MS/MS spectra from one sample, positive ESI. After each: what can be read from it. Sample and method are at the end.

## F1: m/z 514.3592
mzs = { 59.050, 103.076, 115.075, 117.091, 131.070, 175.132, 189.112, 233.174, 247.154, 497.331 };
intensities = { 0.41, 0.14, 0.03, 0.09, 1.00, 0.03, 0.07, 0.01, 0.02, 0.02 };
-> Likely formula C24H48O10 ([M+NH4]+, ion C24H52NO10+). tR 6.8 min.
Ranked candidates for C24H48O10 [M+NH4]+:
CC(O)COC(C)COC(C)COC(C)COC(C)COC(C)COC(C)COC(C)C(=O)O (in silico) (0.16)
CC(O)COC(C)COC(C)COC(C)C(=O)OC(C)COC(C)COC(C)COC(C)CO (0.08)
CC(O)COC(C)COC(C)COC(C)COC(C)COC(C)COC(C)COCCC(=O)O (0.04)
none of these (0.72)
Peak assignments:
59.050: C3H7O+
103.076: C5H11O2+
117.091: C6H13O2+
131.070: C6H11O3+
189.112: C9H17O4+

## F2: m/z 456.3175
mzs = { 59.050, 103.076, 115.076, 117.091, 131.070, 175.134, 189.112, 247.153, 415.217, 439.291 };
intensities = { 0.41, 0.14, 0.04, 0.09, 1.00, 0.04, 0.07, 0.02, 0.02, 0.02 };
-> Likely formula C21H42O9 ([M+NH4]+, ion C21H46NO9+). Likely class: Organooxygen compounds. tR 6.3 min.
Ranked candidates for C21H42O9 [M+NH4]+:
CC(O)COC(C)COC(C)COC(C)COC(C)COC(C)COC(C)C(=O)O (in silico) (0.15)
CC(O)COC(C)COC(C)COC(C)COC(C)COC(C)COCCC(=O)O (0.05)
none of these (0.80)
Peak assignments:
59.050: C3H7O+
103.076: C5H11O2+
117.091: C6H13O2+
131.070: C6H11O3+
189.112: C9H17O4+

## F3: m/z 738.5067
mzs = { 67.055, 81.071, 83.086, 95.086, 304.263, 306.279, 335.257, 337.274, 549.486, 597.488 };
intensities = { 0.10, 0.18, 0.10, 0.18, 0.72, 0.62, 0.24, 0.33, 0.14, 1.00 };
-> Lipid: PE 36:5 (C41H72NO8P, [M+H]+). tR 7.1 min.
Peak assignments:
67.055: C5H7+
81.071: C6H9+
83.086: C6H11+
95.086: C7H11+
304.263: C20H34NO+
306.279: C20H36NO+
335.257: C21H35O3+
337.274: C21H37O3+
549.486: C35H65O4+
597.488: C39H65O4+

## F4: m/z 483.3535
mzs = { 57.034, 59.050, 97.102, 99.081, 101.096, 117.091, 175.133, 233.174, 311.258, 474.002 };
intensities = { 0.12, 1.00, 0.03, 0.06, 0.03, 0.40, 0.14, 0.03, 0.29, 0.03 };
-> [M+H]+, C24H50O9, CC(O)COC(C)COC(C)COC(C)COC(C)COC(C)COC(C)COC(C)CO, PPG (8) [level 2]. tR 6.6 min.
Peak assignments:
57.034: C3H5O+
59.050: C3H7O+
99.081: C6H11O+
101.096: C6H13O+
117.091: C6H13O2+
175.133: C9H19O3+
233.174: C12H25O4+

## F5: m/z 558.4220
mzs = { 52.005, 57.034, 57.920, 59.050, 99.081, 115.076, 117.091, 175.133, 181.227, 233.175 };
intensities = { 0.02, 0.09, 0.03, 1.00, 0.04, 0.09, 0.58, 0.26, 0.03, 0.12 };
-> Best structure, with high confidence: PPG (9), CC(O)COC(C)COC(C)COC(C)COC(C)COC(C)COC(C)COC(C)COC(C)CO (C27H56O10, [M+NH4]+). Likely class: Organooxygen compounds. tR 7.1 min.
Ranked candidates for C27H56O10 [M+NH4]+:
PPG (9), CC(O)COC(C)COC(C)COC(C)COC(C)COC(C)COC(C)COC(C)COC(C)CO (0.97)
none of these (0.03)
Peak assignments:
57.034: C3H5O+
59.050: C3H7O+
99.081: C6H11O+
115.076: C6H11O2+
117.091: C6H13O2+
175.133: C9H19O3+
233.175: C12H25O4+

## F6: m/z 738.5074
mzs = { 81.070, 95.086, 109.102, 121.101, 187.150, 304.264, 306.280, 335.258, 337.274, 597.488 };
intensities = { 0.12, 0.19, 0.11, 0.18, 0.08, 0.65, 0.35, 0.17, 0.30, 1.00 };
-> Fragments are those of a phosphatidylethanolamine. Mass fits PE 36:5, C41H72NO8P, as [M+H]+. tR 7.0 min.
Peak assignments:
81.070: C6H9+
95.086: C7H11+
109.102: C8H13+
121.101: C9H13+
304.264: C20H34NO+
306.280: C20H36NO+
335.258: C21H35O3+
337.274: C21H37O3+
597.488: C39H65O4+

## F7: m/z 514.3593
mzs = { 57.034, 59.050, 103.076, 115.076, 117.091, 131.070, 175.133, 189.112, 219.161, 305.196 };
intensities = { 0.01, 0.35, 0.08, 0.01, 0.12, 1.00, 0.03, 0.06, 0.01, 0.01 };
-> Likely formula C24H48O10 ([M+NH4]+, ion C24H52NO10+). tR 6.7 min.
Ranked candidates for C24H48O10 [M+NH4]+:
CC(O)COC(C)COC(C)COC(C)COC(C)COC(C)COC(C)COC(C)C(=O)O (in silico) (0.16)
CC(O)COC(C)COC(C)COC(C)C(=O)OC(C)COC(C)COC(C)COC(C)CO (0.08)
CC(O)COC(C)COC(C)COC(C)COC(C)COC(C)COC(C)COCCC(=O)O (0.04)
none of these (0.72)
Peak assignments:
59.050: C3H7O+
103.076: C5H11O2+
117.091: C6H13O2+
131.070: C6H11O3+
189.112: C9H17O4+

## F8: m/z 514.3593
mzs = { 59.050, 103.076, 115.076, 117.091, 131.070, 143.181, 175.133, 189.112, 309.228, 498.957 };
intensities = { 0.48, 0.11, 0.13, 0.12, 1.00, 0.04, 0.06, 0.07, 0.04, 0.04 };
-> Likely formula C24H48O10 ([M+NH4]+, ion C24H52NO10+). tR 6.8 min.
Ranked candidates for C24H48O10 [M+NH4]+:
CC(O)COC(C)COC(C)COC(C)COC(C)COC(C)COC(C)COC(C)C(=O)O (in silico) (0.16)
CC(O)COC(C)COC(C)COC(C)C(=O)OC(C)COC(C)COC(C)COC(C)CO (0.08)
CC(O)COC(C)COC(C)COC(C)COC(C)COC(C)COC(C)COCCC(=O)O (0.04)
none of these (0.72)
Peak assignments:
59.050: C3H7O+
103.076: C5H11O2+
115.076: C6H11O2+
117.091: C6H13O2+
131.070: C6H11O3+
175.133: C9H19O3+
189.112: C9H17O4+
309.228: C15H33O6+

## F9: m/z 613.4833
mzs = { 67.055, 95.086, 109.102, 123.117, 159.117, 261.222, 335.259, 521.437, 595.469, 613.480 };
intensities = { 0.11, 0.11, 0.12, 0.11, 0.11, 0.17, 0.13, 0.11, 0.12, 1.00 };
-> Likely formula C39H64O5 ([M+H]+, ion C39H65O5+). tR 7.0 min.
Peak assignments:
67.055: C5H7+
95.086: C7H11+
109.102: C8H13+
123.117: C9H15+
159.117: C12H15+
261.222: C18H29O+
335.259: C21H35O3+
521.437: C36H57O2+ (C3H8O3 lost)
613.480: C39H65O5+ (precursor)

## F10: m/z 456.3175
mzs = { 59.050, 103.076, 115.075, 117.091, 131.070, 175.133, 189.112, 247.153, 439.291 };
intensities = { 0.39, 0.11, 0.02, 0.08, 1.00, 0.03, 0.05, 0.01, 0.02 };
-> Likely formula C21H42O9 ([M+NH4]+, ion C21H46NO9+). tR 6.3 min.
Ranked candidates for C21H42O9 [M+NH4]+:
CC(O)COC(C)COC(C)COC(C)COC(C)COC(C)COC(C)C(=O)O (in silico) (0.15)
CC(O)COC(C)COC(C)COC(C)COC(C)COC(C)COCCC(=O)O (0.05)
none of these (0.80)
Peak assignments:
59.050: C3H7O+
103.076: C5H11O2+
117.091: C6H13O2+
131.070: C6H11O3+
189.112: C9H17O4+

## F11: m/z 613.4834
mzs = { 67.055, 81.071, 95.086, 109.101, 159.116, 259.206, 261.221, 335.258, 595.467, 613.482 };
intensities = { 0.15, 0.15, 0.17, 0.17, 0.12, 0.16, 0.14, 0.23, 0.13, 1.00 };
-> Likely formula C39H64O5 ([M+H]+, ion C39H65O5+). tR 7.0 min.
Peak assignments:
67.055: C5H7+
81.071: C6H9+
95.086: C7H11+
109.101: C8H13+
159.116: C12H15+
259.206: C18H27O+
261.221: C18H29O+
335.258: C21H35O3+
613.482: C39H65O5+ (precursor)

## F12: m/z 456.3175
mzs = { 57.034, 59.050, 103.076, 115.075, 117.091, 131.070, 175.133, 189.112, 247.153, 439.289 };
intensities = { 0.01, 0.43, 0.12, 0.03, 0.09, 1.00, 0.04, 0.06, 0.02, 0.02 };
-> Likely formula C21H42O9 ([M+NH4]+, ion C21H46NO9+). tR 6.3 min.
Ranked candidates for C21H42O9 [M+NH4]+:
CC(O)COC(C)COC(C)COC(C)COC(C)COC(C)COC(C)C(=O)O (in silico) (0.15)
CC(O)COC(C)COC(C)COC(C)COC(C)COC(C)COCCC(=O)O (0.05)
none of these (0.80)
Peak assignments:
59.050: C3H7O+
103.076: C5H11O2+
117.091: C6H13O2+
131.070: C6H11O3+
189.112: C9H17O4+

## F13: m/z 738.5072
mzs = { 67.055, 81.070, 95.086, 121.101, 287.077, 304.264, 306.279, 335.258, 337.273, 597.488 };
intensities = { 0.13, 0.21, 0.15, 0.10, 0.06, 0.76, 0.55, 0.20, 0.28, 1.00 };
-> phosphatidylethanolamine; PE 36:5; C41H72NO8P; [M+H]+. tR 7.1 min.
Peak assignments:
67.055: C5H7+
81.070: C6H9+
95.086: C7H11+
121.101: C9H13+
304.264: C20H34NO+
306.279: C20H36NO+
335.258: C21H35O3+
337.273: C21H37O3+
597.488: C39H65O4+

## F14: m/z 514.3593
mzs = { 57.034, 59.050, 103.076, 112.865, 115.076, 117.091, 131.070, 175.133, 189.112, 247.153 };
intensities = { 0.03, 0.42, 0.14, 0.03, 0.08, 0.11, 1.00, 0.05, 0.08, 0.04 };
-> Likely formula C24H48O10 ([M+NH4]+, ion C24H52NO10+). tR 6.8 min.
Ranked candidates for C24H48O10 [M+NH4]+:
CC(O)COC(C)COC(C)COC(C)COC(C)COC(C)COC(C)COC(C)C(=O)O (in silico) (0.16)
CC(O)COC(C)COC(C)COC(C)C(=O)OC(C)COC(C)COC(C)COC(C)CO (0.08)
CC(O)COC(C)COC(C)COC(C)COC(C)COC(C)COC(C)COCCC(=O)O (0.04)
none of these (0.72)
Peak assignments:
59.050: C3H7O+
103.076: C5H11O2+
115.076: C6H11O2+
117.091: C6H13O2+
131.070: C6H11O3+
175.133: C9H19O3+
189.112: C9H17O4+

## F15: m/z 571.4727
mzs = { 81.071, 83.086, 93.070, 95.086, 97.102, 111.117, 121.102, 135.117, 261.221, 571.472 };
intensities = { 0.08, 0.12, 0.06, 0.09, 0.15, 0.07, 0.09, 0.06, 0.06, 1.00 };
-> Composition C37H63O4+; not identified further. Likely class: Glycerolipids. tR 7.1 min.
Peak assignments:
81.071: C6H9+
83.086: C6H11+
93.070: C7H9+
95.086: C7H11+
97.102: C7H13+
111.117: C8H15+
121.102: C9H13+
135.117: C10H15+
261.221: C18H29O+
571.472: C37H63O4+ (precursor)

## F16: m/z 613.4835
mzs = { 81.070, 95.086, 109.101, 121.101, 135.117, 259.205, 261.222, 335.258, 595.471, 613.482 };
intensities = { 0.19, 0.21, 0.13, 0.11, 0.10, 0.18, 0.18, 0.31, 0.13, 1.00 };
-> Likely formula C39H64O5 ([M+H]+, ion C39H65O5+). tR 7.1 min.
Peak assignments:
81.070: C6H9+
95.086: C7H11+
109.101: C8H13+
121.101: C9H13+
135.117: C10H15+
259.205: C18H27O+
261.222: C18H29O+
335.258: C21H35O3+
595.471: C39H63O4+ (H2O lost)
613.482: C39H65O5+ (precursor)

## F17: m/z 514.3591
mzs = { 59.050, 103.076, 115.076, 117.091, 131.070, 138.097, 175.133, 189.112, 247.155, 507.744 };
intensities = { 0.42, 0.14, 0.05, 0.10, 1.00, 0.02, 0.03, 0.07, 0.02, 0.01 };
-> Likely formula C24H48O10 ([M+NH4]+, ion C24H52NO10+). tR 6.8 min.
Ranked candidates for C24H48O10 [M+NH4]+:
CC(O)COC(C)COC(C)COC(C)COC(C)COC(C)COC(C)COC(C)C(=O)O (in silico) (0.16)
CC(O)COC(C)COC(C)COC(C)C(=O)OC(C)COC(C)COC(C)COC(C)CO (0.08)
CC(O)COC(C)COC(C)COC(C)COC(C)COC(C)COC(C)COCCC(=O)O (0.04)
none of these (0.72)
Peak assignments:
59.050: C3H7O+
103.076: C5H11O2+
115.076: C6H11O2+
117.091: C6H13O2+
131.070: C6H11O3+
189.112: C9H17O4+

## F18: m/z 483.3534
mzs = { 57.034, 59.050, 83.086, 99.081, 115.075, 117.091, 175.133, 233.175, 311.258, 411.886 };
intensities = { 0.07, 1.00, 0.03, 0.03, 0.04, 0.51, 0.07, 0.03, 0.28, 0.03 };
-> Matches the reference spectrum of PPG (8). Formula C24H50O9, ion [M+H]+, structure CC(O)COC(C)COC(C)COC(C)COC(C)COC(C)COC(C)COC(C)CO. tR 6.6 min.
Peak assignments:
57.034: C3H5O+
59.050: C3H7O+
99.081: C6H11O+
115.075: C6H11O2+
117.091: C6H13O2+
175.133: C9H19O3+
233.175: C12H25O4+

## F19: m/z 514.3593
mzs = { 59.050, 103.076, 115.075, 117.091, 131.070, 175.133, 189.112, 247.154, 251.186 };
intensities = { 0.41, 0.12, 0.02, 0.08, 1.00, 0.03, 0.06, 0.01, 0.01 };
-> Likely formula C24H48O10 ([M+NH4]+, ion C24H52NO10+). tR 6.7 min.
Ranked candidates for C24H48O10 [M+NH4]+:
CC(O)COC(C)COC(C)COC(C)COC(C)COC(C)COC(C)COC(C)C(=O)O (in silico) (0.16)
CC(O)COC(C)COC(C)COC(C)C(=O)OC(C)COC(C)COC(C)COC(C)CO (0.08)
CC(O)COC(C)COC(C)COC(C)COC(C)COC(C)COC(C)COCCC(=O)O (0.04)
none of these (0.72)
Peak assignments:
59.050: C3H7O+
103.076: C5H11O2+
117.091: C6H13O2+
131.070: C6H11O3+
189.112: C9H17O4+

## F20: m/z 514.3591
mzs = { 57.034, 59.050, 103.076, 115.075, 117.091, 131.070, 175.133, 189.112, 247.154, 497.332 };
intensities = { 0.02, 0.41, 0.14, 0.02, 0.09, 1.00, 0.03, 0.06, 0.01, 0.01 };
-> Likely formula C24H48O10 ([M+NH4]+, ion C24H52NO10+). tR 6.8 min.
Ranked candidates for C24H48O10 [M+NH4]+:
CC(O)COC(C)COC(C)COC(C)COC(C)COC(C)COC(C)COC(C)C(=O)O (in silico) (0.16)
CC(O)COC(C)COC(C)COC(C)C(=O)OC(C)COC(C)COC(C)COC(C)CO (0.08)
CC(O)COC(C)COC(C)COC(C)COC(C)COC(C)COC(C)COCCC(=O)O (0.04)
none of these (0.72)
Peak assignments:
59.050: C3H7O+
103.076: C5H11O2+
117.091: C6H13O2+
131.070: C6H11O3+
189.112: C9H17O4+

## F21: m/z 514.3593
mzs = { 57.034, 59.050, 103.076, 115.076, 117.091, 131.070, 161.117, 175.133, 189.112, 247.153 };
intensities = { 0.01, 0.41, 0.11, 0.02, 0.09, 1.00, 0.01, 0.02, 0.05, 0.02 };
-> Likely formula C24H48O10 ([M+NH4]+, ion C24H52NO10+). tR 6.7 min.
Ranked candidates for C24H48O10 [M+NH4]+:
CC(O)COC(C)COC(C)COC(C)COC(C)COC(C)COC(C)COC(C)C(=O)O (in silico) (0.16)
CC(O)COC(C)COC(C)COC(C)C(=O)OC(C)COC(C)COC(C)COC(C)CO (0.08)
CC(O)COC(C)COC(C)COC(C)COC(C)COC(C)COC(C)COCCC(=O)O (0.04)
none of these (0.72)
Peak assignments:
59.050: C3H7O+
103.076: C5H11O2+
117.091: C6H13O2+
131.070: C6H11O3+
189.112: C9H17O4+

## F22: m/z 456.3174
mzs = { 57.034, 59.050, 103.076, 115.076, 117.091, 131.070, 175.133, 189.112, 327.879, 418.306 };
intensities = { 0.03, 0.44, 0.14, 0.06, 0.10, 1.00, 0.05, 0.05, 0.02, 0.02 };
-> Likely formula C21H42O9 ([M+NH4]+, ion C21H46NO9+). tR 6.4 min.
Ranked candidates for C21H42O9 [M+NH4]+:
CC(O)COC(C)COC(C)COC(C)COC(C)COC(C)COC(C)C(=O)O (in silico) (0.15)
CC(O)COC(C)COC(C)COC(C)COC(C)COC(C)COCCC(=O)O (0.05)
none of these (0.80)
Peak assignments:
59.050: C3H7O+
103.076: C5H11O2+
115.076: C6H11O2+
117.091: C6H13O2+
131.070: C6H11O3+
175.133: C9H19O3+
189.112: C9H17O4+

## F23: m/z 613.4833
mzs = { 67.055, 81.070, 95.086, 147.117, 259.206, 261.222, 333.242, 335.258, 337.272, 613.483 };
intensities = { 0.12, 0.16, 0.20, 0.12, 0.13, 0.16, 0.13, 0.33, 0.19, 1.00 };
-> Likely formula C39H64O5 ([M+H]+, ion C39H65O5+). tR 7.0 min.
Peak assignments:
67.055: C5H7+
81.070: C6H9+
95.086: C7H11+
147.117: C11H15+
259.206: C18H27O+
261.222: C18H29O+
333.242: C21H33O3+
335.258: C21H35O3+
337.272: C21H37O3+
613.483: C39H65O5+ (precursor)

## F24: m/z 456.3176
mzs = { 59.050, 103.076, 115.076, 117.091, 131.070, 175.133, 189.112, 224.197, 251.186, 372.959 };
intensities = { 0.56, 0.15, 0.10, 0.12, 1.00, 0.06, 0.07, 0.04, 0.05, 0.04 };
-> Likely formula C21H42O9 ([M+NH4]+, ion C21H46NO9+). tR 6.4 min.
Ranked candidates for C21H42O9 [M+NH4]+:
CC(O)COC(C)COC(C)COC(C)COC(C)COC(C)COC(C)C(=O)O (in silico) (0.15)
CC(O)COC(C)COC(C)COC(C)COC(C)COC(C)COCCC(=O)O (0.05)
none of these (0.80)
Peak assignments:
59.050: C3H7O+
103.076: C5H11O2+
115.076: C6H11O2+
117.091: C6H13O2+
131.070: C6H11O3+
175.133: C9H19O3+
189.112: C9H17O4+
251.186: C12H27O5+

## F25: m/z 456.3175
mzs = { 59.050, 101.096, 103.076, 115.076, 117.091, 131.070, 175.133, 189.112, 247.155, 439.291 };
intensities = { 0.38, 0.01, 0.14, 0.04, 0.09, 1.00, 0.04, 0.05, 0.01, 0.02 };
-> Likely formula C21H42O9 ([M+NH4]+, ion C21H46NO9+). Likely class: Organooxygen compounds. tR 6.3 min.
Ranked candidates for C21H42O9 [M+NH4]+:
CC(O)COC(C)COC(C)COC(C)COC(C)COC(C)COC(C)C(=O)O (in silico) (0.15)
CC(O)COC(C)COC(C)COC(C)COC(C)COC(C)COCCC(=O)O (0.05)
none of these (0.80)
Peak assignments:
59.050: C3H7O+
103.076: C5H11O2+
117.091: C6H13O2+
131.070: C6H11O3+
189.112: C9H17O4+

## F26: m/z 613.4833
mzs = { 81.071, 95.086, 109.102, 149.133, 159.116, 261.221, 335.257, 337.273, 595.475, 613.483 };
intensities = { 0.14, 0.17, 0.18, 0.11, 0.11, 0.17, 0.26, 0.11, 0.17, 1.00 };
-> Composition C39H65O5+; not identified further. tR 6.9 min.
Peak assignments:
81.071: C6H9+
95.086: C7H11+
109.102: C8H13+
149.133: C11H17+
159.116: C12H15+
261.221: C18H29O+
335.257: C21H35O3+
337.273: C21H37O3+
595.475: C39H63O4+ (H2O lost)
613.483: C39H65O5+ (precursor)

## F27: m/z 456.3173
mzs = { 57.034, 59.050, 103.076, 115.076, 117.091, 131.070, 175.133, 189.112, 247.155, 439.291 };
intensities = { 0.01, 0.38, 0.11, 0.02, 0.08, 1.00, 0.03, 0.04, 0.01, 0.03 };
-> Likely formula C21H42O9 ([M+NH4]+, ion C21H46NO9+). Likely class: Organooxygen compounds. tR 6.3 min.
Ranked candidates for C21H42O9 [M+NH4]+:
CC(O)COC(C)COC(C)COC(C)COC(C)COC(C)COC(C)C(=O)O (in silico) (0.15)
CC(O)COC(C)COC(C)COC(C)COC(C)COC(C)COCCC(=O)O (0.05)
none of these (0.80)
Peak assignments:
59.050: C3H7O+
103.076: C5H11O2+
117.091: C6H13O2+
131.070: C6H11O3+
189.112: C9H17O4+

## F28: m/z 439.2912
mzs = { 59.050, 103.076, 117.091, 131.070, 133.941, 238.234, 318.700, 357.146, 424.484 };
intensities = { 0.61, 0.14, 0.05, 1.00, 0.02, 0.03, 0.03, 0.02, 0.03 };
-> Likely formula C21H42O9 ([M+H]+, ion C21H43O9+). tR 6.3 min.
Ranked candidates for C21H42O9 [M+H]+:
CC(O)COC(C)COC(C)COC(C)COC(C)COC(C)COC(C)C(=O)O (in silico) (0.17)
CC(O)COC(C)COC(C)COC(C)COC(C)COC(C)COCCC(=O)O (0.08)
none of these (0.75)
Peak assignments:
59.050: C3H7O+
103.076: C5H11O2+
117.091: C6H13O2+
131.070: C6H11O3+

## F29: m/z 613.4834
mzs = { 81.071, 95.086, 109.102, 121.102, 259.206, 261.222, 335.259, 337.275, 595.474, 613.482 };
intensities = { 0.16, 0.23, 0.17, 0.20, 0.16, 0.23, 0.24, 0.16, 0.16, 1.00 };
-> Likely formula C39H64O5 ([M+H]+, ion C39H65O5+). tR 7.1 min.
Peak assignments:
81.071: C6H9+
95.086: C7H11+
109.102: C8H13+
121.102: C9H13+
259.206: C18H27O+
261.222: C18H29O+
335.259: C21H35O3+
337.275: C21H37O3+
595.474: C39H63O4+ (H2O lost)
613.482: C39H65O5+ (precursor)

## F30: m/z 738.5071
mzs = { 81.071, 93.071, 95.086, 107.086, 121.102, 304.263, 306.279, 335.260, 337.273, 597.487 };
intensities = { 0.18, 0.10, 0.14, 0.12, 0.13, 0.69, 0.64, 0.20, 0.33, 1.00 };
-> Lipid: PE 36:5 (C41H72NO8P, [M+H]+). tR 7.1 min.
Peak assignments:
81.071: C6H9+
93.071: C7H9+
95.086: C7H11+
107.086: C8H11+
121.102: C9H13+
304.263: C20H34NO+
306.279: C20H36NO+
335.260: C21H35O3+
337.273: C21H37O3+

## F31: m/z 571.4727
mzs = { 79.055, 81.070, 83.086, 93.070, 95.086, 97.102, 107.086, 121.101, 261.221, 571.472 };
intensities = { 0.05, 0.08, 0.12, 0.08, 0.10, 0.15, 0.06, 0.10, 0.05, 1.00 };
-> Composition C37H63O4+; not identified further. Likely class: Glycerolipids. tR 7.1 min.
Peak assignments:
79.055: C6H7+
81.070: C6H9+
83.086: C6H11+
93.070: C7H9+
95.086: C7H11+
97.102: C7H13+
107.086: C8H11+
121.101: C9H13+
261.221: C18H29O+
571.472: C37H63O4+ (precursor)

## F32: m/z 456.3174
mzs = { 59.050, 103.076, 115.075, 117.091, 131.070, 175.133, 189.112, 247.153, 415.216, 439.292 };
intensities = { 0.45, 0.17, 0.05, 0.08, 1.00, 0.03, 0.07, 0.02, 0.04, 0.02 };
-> Likely formula C21H42O9 ([M+NH4]+, ion C21H46NO9+). Likely class: Organooxygen compounds. tR 6.4 min.
Ranked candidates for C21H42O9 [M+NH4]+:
CC(O)COC(C)COC(C)COC(C)COC(C)COC(C)COC(C)C(=O)O (in silico) (0.15)
CC(O)COC(C)COC(C)COC(C)COC(C)COC(C)COCCC(=O)O (0.05)
none of these (0.80)
Peak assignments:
59.050: C3H7O+
103.076: C5H11O2+
115.075: C6H11O2+
117.091: C6H13O2+
131.070: C6H11O3+
189.112: C9H17O4+

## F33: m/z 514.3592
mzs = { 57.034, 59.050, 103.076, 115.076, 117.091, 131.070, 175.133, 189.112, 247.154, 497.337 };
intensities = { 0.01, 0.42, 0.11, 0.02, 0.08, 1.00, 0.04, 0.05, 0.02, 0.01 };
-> Likely formula C24H48O10 ([M+NH4]+, ion C24H52NO10+). tR 6.7 min.
Ranked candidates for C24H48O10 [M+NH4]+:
CC(O)COC(C)COC(C)COC(C)COC(C)COC(C)COC(C)COC(C)C(=O)O (in silico) (0.16)
CC(O)COC(C)COC(C)COC(C)C(=O)OC(C)COC(C)COC(C)COC(C)CO (0.08)
CC(O)COC(C)COC(C)COC(C)COC(C)COC(C)COC(C)COCCC(=O)O (0.04)
none of these (0.72)
Peak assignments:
59.050: C3H7O+
103.076: C5H11O2+
117.091: C6H13O2+
131.070: C6H11O3+
189.112: C9H17O4+

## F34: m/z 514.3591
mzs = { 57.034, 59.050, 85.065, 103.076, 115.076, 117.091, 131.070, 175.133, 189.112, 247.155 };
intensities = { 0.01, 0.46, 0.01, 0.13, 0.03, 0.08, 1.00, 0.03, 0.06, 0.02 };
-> Likely formula C24H48O10 ([M+NH4]+, ion C24H52NO10+). tR 6.8 min.
Ranked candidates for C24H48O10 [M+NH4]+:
CC(O)COC(C)COC(C)COC(C)COC(C)COC(C)COC(C)COC(C)C(=O)O (in silico) (0.16)
CC(O)COC(C)COC(C)COC(C)C(=O)OC(C)COC(C)COC(C)COC(C)CO (0.08)
CC(O)COC(C)COC(C)COC(C)COC(C)COC(C)COC(C)COCCC(=O)O (0.04)
none of these (0.72)
Peak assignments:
59.050: C3H7O+
103.076: C5H11O2+
117.091: C6H13O2+
131.070: C6H11O3+
189.112: C9H17O4+

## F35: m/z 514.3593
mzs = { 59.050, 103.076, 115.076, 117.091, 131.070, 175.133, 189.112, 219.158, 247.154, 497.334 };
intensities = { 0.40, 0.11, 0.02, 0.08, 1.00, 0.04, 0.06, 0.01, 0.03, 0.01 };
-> Likely formula C24H48O10 ([M+NH4]+, ion C24H52NO10+). tR 6.7 min.
Ranked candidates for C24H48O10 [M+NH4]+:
CC(O)COC(C)COC(C)COC(C)COC(C)COC(C)COC(C)COC(C)C(=O)O (in silico) (0.16)
CC(O)COC(C)COC(C)COC(C)C(=O)OC(C)COC(C)COC(C)COC(C)CO (0.08)
CC(O)COC(C)COC(C)COC(C)COC(C)COC(C)COC(C)COCCC(=O)O (0.04)
none of these (0.72)
Peak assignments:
59.050: C3H7O+
103.076: C5H11O2+
117.091: C6H13O2+
131.070: C6H11O3+
175.133: C9H19O3+
189.112: C9H17O4+

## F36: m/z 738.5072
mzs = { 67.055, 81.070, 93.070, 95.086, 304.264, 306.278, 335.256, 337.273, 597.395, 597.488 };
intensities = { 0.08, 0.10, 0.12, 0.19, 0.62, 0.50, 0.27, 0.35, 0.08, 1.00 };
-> Lipid: PE 36:5 (C41H72NO8P, [M+H]+). tR 7.0 min.
Peak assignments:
67.055: C5H7+
81.070: C6H9+
93.070: C7H9+
95.086: C7H11+
304.264: C20H34NO+
306.278: C20H36NO+
337.273: C21H37O3+
597.395: C33H58O7P+
597.488: C39H65O4+

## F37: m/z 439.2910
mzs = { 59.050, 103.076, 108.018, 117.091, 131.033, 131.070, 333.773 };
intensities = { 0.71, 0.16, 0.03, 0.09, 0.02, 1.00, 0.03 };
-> Likely formula C21H42O9 ([M+H]+, ion C21H43O9+). Likely class: Organooxygen compounds. tR 6.3 min.
Ranked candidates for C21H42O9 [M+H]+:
CC(O)COC(C)COC(C)COC(C)COC(C)COC(C)COC(C)C(=O)O (in silico) (0.17)
CC(O)COC(C)COC(C)COC(C)COC(C)COC(C)COCCC(=O)O (0.08)
none of these (0.75)
Peak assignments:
59.050: C3H7O+
103.076: C5H11O2+
117.091: C6H13O2+
131.070: C6H11O3+

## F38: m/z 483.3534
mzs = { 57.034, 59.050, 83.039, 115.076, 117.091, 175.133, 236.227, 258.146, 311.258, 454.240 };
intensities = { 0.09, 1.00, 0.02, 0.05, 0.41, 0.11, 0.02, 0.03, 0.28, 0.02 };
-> C24H50O9, seen as [M+H]+. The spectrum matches PPG (8), CC(O)COC(C)COC(C)COC(C)COC(C)COC(C)COC(C)COC(C)CO (MSI level 2). tR 6.7 min.
Peak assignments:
57.034: C3H5O+
59.050: C3H7O+
115.076: C6H11O2+
117.091: C6H13O2+
175.133: C9H19O3+

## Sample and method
Organism or sample type: Maranta leuconeura
Mass spectrometer: Orbitrap Fusion
Sample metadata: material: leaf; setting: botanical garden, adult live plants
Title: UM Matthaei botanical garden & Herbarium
Keywords: Plant peptides
Repository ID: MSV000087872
